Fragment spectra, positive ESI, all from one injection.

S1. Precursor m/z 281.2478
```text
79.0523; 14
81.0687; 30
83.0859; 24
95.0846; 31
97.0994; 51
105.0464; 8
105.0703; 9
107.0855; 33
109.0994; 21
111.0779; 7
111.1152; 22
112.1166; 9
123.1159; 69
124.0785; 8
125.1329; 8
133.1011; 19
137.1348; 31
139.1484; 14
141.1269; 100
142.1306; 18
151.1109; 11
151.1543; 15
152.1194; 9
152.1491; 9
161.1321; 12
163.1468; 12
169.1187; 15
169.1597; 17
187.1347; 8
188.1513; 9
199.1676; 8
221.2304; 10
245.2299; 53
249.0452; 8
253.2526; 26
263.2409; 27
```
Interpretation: Ion formula C18H33O2+; adduct and structure open. Estimated probability 1.00. tR 399 s.
Peak formulas, by exact mass: m/z 81.0687 C6H9+; m/z 83.0859 C6H11+; m/z 95.0846 C7H11+; m/z 105.0703 C8H9+; m/z 107.0855 C8H11+; m/z 123.1159 C9H15+; m/z 125.1329 C9H17+; m/z 133.1011 C10H13+; m/z 139.1484 C10H19+; m/z 141.1269 C9H17O+; m/z 151.1109 C10H15O+; m/z 163.1468 C12H19+; m/z 199.1676 C12H23O2+ loss of C6H10; m/z 253.2526 C17H33O+ loss of CO

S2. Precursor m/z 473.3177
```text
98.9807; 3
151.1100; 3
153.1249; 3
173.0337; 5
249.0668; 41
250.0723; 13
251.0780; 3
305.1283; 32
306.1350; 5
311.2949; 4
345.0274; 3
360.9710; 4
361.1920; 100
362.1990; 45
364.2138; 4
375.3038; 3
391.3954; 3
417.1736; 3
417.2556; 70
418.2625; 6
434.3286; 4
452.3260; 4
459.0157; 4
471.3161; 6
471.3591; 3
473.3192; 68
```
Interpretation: C29H46O3P+; most likely C29H45O3P as [M+H]+. No structure assigned. Class: Benzene and substituted derivatives. Estimated probability 0.91. tR 503 s.
Peak formulas, by exact mass: m/z 249.0668 C13H14O3P+; m/z 305.1283 C17H22O3P+; m/z 361.1920 C21H30O3P+; m/z 362.1990 C21H31O3P+•; m/z 417.2556 C25H38O3P+ loss of C4H8; m/z 473.3192 C29H46O3P+ (precursor)
Candidates for C29H45O3P [M+H]+, with the chance of each: 25% CC(C)(C)c1ccc(OP(C)(=O)Oc2ccc(C(C)(C)C)cc2C(C)(C)C)c(C(C)(C)C)c1; 14% bis(2,4-ditert-butylphenyl) methyl phosphite, COP(Oc1ccc(C(C)(C)C)cc1C(C)(C)C)Oc1ccc(C(C)(C)C)cc1C(C)(C)C; 11% Cc1cc(C(C)(C)C)c(OP(O)Oc2ccc(C(C)(C)C)cc2C(C)(C)C)c(C(C)(C)C)c1; 50% other

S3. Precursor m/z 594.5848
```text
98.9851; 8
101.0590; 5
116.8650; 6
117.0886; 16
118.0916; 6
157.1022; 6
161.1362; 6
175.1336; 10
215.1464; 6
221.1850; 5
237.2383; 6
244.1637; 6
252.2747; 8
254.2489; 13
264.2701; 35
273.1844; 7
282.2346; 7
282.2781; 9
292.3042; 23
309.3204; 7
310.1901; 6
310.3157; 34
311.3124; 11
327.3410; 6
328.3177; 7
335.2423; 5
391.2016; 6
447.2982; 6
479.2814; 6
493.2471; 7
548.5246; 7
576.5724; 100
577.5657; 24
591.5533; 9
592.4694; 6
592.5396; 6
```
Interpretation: Cer 18:1;O2/20:0, C38H75NO3, [M+H]+; ceramide by its class-specific fragments. Double-bond positions are not determined. tR 558 s.
Peak formulas, by exact mass: m/z 101.0590 C5H9O2+; m/z 175.1336 C9H19O3+; m/z 254.2489 C16H32NO+; m/z 282.2781 C18H36NO+; m/z 576.5724 C38H74NO2+ loss of H2O

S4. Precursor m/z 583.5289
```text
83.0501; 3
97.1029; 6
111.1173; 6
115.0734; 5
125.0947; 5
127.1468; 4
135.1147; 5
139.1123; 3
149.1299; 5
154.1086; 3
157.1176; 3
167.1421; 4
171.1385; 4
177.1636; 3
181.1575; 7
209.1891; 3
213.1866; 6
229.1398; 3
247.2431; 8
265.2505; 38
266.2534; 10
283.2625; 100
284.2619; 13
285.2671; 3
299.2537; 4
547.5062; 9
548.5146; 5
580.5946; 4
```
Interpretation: C36H71O5+; most likely C36H70O5 as [M+H]+. No structure assigned. Class: Fatty Acyls. Estimated probability 0.94. tR 575 s.
Peak formulas, by exact mass: m/z 111.1173 C8H15+; m/z 181.1575 C12H21O+; m/z 247.2431 C18H31+; m/z 265.2505 C18H33O+; m/z 283.2625 C18H35O2+; m/z 547.5062 C36H67O3+ loss of 2 H2O
Candidates for C36H70O5 [M+H]+, with the chance of each: 13% 12-(12-hydroxyoctadecanoyloxy)octadecanoic acid, CCCCCCC(O)CCCCCCCCCCC(=O)OC(CCCCCC)CCCCCCCCCCC(=O)O; 6% 12-(7-hydroxyoctadecanoyloxy)octadecanoic acid, CCCCCCCCCCCC(O)CCCCCC(=O)OC(CCCCCC)CCCCCCCCCCC(=O)O; 81% other

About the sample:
Source: Homo sapiens
Acquired on: maXis
Study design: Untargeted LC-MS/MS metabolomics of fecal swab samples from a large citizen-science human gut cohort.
Material: feces
Clinical group: healthy
Extract: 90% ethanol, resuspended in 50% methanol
Title: AmericanGut3K dataset
